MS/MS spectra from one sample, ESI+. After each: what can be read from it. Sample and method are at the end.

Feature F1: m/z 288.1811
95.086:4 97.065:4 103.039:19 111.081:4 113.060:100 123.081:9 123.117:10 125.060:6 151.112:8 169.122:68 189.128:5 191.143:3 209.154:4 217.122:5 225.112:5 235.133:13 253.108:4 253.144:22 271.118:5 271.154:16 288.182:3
Composition C14H26NO5+; not identified further. Confidence 1.00. Observed at 3.9 min.
Peak assignments: 103.039: C4H7O3+ (C10H19NO2 lost); 111.081: C7H11O+ (C7H15NO4 lost); 113.060: C6H9O2+ (C8H17NO3 lost); 123.081: C8H11O+ (C6H15NO4 lost); 123.117: C9H15+ (C5H11NO5 lost); 125.060: C7H9O2+ (C7H17NO3 lost); 151.112: C10H15O+ (C4H11NO4 lost); 169.122: C10H17O2+ (C4H9NO3 lost); 189.128: C13H17O+ (CH9NO4 lost); 209.154: C13H21O2+ (CH5NO3 lost); 217.122: C14H17O2+ (H9NO3 lost); 225.112: C12H17O4+ (C2H9NO lost); 235.133: C14H19O3+ (2 H2O + NH3 lost); 253.144: C14H21O4+ (H2O + NH3 lost); 271.154: C14H23O5+ (NH3 lost); 288.182: C14H26NO5+ (precursor)

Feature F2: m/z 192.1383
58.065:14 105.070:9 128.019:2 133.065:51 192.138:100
Composition C12H18NO+; not identified further. Confidence 0.91. Observed at 4.1 min.
Peak assignments: 58.065: C3H8N+ (C9H10O lost); 105.070: C8H9+ (C4H9NO lost); 133.065: C9H9O+ (C3H9N lost); 192.138: C12H18NO+ (precursor)
Chance of each structure for C12H18NO [M]+: (4-acetylphenyl)methyl-trimethylazanium, CC(=O)c1ccc(C[N+](C)(C)C)cc1, p=30%; not listed, p=70%

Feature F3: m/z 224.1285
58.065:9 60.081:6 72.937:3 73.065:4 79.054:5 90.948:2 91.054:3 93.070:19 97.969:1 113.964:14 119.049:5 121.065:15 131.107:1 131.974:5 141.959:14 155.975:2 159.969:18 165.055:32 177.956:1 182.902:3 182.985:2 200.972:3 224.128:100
Composition C12H18NO3+; not identified further. Confidence 1.00. Observed at 3.9 min.
Peak assignments: 58.065: C3H8N+ (C9H10O3 lost); 60.081: C3H10N+ (C9H8O3 lost); 73.065: C4H9O+ (C8H9NO2 lost); 79.054: C6H7+ (C6H11NO3 lost); 91.054: C7H7+ (C5H11NO3 lost); 93.070: C7H9+ (C5H9NO3 lost); 119.049: C8H7O+ (C4H11NO2 lost); 121.065: C8H9O+ (C4H9NO2 lost); 165.055: C9H9O3+ (C3H9N lost); 224.128: C12H18NO3+ (precursor)

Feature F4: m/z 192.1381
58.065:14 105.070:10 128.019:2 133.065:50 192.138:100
Composition C12H18NO+; not identified further. Confidence 0.91. Observed at 4.0 min.
Peak assignments: 58.065: C3H8N+ (C9H10O lost); 105.070: C8H9+ (C4H9NO lost); 133.065: C9H9O+ (C3H9N lost); 192.138: C12H18NO+ (precursor)
Chance of each structure for C12H18NO [M]+: (4-acetylphenyl)methyl-trimethylazanium, CC(=O)c1ccc(C[N+](C)(C)C)cc1, p=30%; not listed, p=70%

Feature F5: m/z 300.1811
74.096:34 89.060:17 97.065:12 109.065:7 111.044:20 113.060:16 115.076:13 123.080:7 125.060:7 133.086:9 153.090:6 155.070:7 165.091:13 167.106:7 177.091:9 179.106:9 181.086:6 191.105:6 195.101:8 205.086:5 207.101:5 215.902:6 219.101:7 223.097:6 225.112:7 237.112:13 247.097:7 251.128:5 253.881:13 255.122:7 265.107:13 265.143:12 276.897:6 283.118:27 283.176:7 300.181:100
Composition C15H26NO5+; not identified further. Confidence 0.98. Observed at 4.0 min.
Peak assignments: 89.060: C4H9O2+; 97.065: C6H9O+; 109.065: C7H9O+ (C8H17NO4 lost); 111.044: C6H7O2+ (C9H19NO3 lost); 113.060: C6H9O2+ (C9H17NO3 lost); 115.076: C6H11O2+ (C9H15NO3 lost); 123.080: C8H11O+ (C7H15NO4 lost); 125.060: C7H9O2+ (C8H17NO3 lost); 153.090: C9H13O2+ (C6H13NO3 lost); 155.070: C8H11O3+ (C7H15NO2 lost); 165.091: C10H13O2+ (C5H13NO3 lost); 167.106: C10H15O2+ (C5H11NO3 lost); 179.106: C11H15O2+ (C4H11NO3 lost); 181.086: C10H13O3+ (C5H13NO2 lost); 195.101: C11H15O3+ (C4H11NO2 lost); 205.086: C12H13O3+ (C3H13NO2 lost); 207.101: C12H15O3+ (C3H11NO2 lost); 219.101: C13H15O3+ (C2H11NO2 lost); 223.097: C12H15O4+ (C3H11NO lost); 225.112: C12H17O4+ (C3H9NO lost); 237.112: C13H17O4+ (C2H9NO lost); 251.128: C14H19O4+ (CH7NO lost); 255.122: C13H19O5+ (C2H7N lost); 265.143: C15H21O4+ (H2O + NH3 lost); 283.176: C15H25NO4+•; 300.181: C15H26NO5+ (precursor)

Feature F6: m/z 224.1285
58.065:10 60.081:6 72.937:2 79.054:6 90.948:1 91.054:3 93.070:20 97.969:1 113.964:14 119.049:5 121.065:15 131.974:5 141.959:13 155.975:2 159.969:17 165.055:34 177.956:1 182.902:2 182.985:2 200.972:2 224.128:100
Composition C12H18NO3+; not identified further. Confidence 1.00. Observed at 4.0 min.
Peak assignments: 58.065: C3H8N+ (C9H10O3 lost); 60.081: C3H10N+ (C9H8O3 lost); 79.054: C6H7+ (C6H11NO3 lost); 91.054: C7H7+ (C5H11NO3 lost); 93.070: C7H9+ (C5H9NO3 lost); 119.049: C8H7O+ (C4H11NO2 lost); 121.065: C8H9O+ (C4H9NO2 lost); 165.055: C9H9O3+ (C3H9N lost); 224.128: C12H18NO3+ (precursor)

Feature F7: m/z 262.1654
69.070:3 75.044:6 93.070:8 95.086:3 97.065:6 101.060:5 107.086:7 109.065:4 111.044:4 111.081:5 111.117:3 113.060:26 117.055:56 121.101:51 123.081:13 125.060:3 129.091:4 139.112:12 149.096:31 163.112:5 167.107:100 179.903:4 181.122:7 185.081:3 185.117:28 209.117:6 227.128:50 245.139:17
Ion C12H24NO5+, likely [M+NH4]+ of C12H20O5; structure open. Confidence 0.99. Observed at 4.1 min.
Peak assignments: 75.044: C3H7O2+ (C9H17NO3 lost); 93.070: C7H9+ (C5H15NO5 lost); 97.065: C6H9O+ (C6H15NO4 lost); 101.060: C5H9O2+ (C7H15NO3 lost); 107.086: C8H11+ (C4H13NO5 lost); 109.065: C7H9O+ (C5H15NO4 lost); 111.081: C7H11O+ (C5H13NO4 lost); 113.060: C6H9O2+ (C6H15NO3 lost); 117.055: C5H9O3+ (C7H15NO2 lost); 121.101: C9H13+ (C3H11NO5 lost); 123.081: C8H11O+ (C4H13NO4 lost); 129.091: C7H13O2+ (C5H11NO3 lost); 139.112: C9H15O+ (C3H9NO4 lost); 149.096: C10H13O+ (C2H11NO4 lost); 163.112: C11H15O+ (CH9NO4 lost); 167.107: C10H15O2+ (C2H9NO3 lost); 181.122: C11H17O2+ (CH7NO3 lost); 185.117: C10H17O3+ (C2H7NO2 lost); 209.117: C12H17O3+ (2 H2O + NH3 lost); 227.128: C12H19O4+ (H2O + NH3 lost); 245.139: C12H21O5+ (NH3 lost)

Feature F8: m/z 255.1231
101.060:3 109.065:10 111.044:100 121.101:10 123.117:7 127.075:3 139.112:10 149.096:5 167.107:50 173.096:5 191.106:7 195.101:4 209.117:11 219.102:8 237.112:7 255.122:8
Composition C13H19O5+; not identified further. Confidence 0.99. Observed at 4.0 min.
Peak assignments: 109.065: C7H9O+ (C6H10O4 lost); 111.044: C6H7O2+ (C7H12O3 lost); 121.101: C9H13+ (C4H6O5 lost); 123.117: C9H15+ (C4H4O5 lost); 139.112: C9H15O+ (C4H4O4 lost); 149.096: C10H13O+ (C3H6O4 lost); 167.107: C10H15O2+ (C3H4O3 lost); 173.096: C12H13O+ (CH6O4 lost); 191.106: C12H15O2+ (CH2O2 + H2O lost); 195.101: C11H15O3+ (C2H4O2 lost); 209.117: C12H17O3+ (CH2O2 lost); 219.102: C13H15O3+ (2 H2O lost); 237.112: C13H17O4+ (H2O lost); 255.122: C13H19O5+ (precursor)

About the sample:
Study organism: Cyanobacteria
MS platform: Q Exactive
Preparation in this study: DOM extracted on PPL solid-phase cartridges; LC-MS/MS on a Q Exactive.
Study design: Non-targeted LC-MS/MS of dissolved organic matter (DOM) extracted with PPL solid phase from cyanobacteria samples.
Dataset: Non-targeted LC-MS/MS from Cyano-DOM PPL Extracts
